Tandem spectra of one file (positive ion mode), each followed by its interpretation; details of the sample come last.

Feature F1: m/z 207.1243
>50%:
207.125 [C10H15N4O+ (precursor)], 165.114 [C8H13N4+ (loss of C2H2O)]
15-50%:
148.086 [C8H10N3+ (loss of C2H5NO)], 166.098 [C8H12N3O+ (loss of C2H3N)], 83.060 [C4H7N2+]
<15%:
124.091, 166.117, 149.091, 166.068, 125.092, 149.070
Interpretation: Likely formula C10H14N4O ([M+H]+, ion C10H15N4O+). Estimated probability 0.80. tR 497 s.

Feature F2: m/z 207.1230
>50%:
207.125 [C10H15N4O+ (precursor)]
15-50%:
165.114 [C8H13N4+ (loss of C2H2O)], 148.087 [C8H10N3+ (loss of C2H5NO)]
<15%:
166.101, 83.062, 125.089, 124.085, 84.043, 125.071 [C6H9N2O+ (loss of C4H6N2)]
Interpretation: Likely formula C10H14N4O ([M+H]+, ion C10H15N4O+). Estimated probability 0.81. tR 487 s.

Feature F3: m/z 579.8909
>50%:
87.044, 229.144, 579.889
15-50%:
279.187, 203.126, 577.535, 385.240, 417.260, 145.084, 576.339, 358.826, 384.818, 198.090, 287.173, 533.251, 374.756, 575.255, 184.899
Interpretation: Unknown. tR 470 s.

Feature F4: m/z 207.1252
>50%:
207.125 [C10H15N4O+ (precursor)], 165.114 [C8H13N4+ (loss of C2H2O)]
15-50%:
166.097 [C8H12N3O+ (loss of C2H3N)], 148.088 [C8H10N3+ (loss of C2H5NO)]
<15%:
125.072, 124.090, 166.120, 149.071 [C8H9N2O+ (loss of C2H6N2)], 167.108, 83.057, 118.919
Interpretation: The ion is C10H15N4O+. Estimated probability 1.00. tR 455 s.

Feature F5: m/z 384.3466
>50%:
338.342 [C22H44NO+ (loss of CH2O2)]
15-50%:
339.340
<15%:
164.936, 83.085 [C6H11+], 303.303 [C22H39+ (loss of CH7NO3)], 149.132 [C11H17+], 265.047, 100.076 [C5H10NO+], 111.108, 321.318, 197.155, 280.747, 85.100 [C6H13+], 142.108, 322.311 [C21H40NO+ (loss of C2H6O2)], 259.056, 366.374, 195.171
Interpretation: The ion is C23H46NO3+. Estimated probability 0.98. tR 457 s.

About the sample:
Species: Homo sapiens
Mass spectrometer: maXis
Study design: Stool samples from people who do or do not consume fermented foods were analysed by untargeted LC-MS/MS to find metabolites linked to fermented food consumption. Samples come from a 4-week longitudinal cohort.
Material: feces
Project: Danone fermentation study
Tags: fecal, fermentation, fermented foods
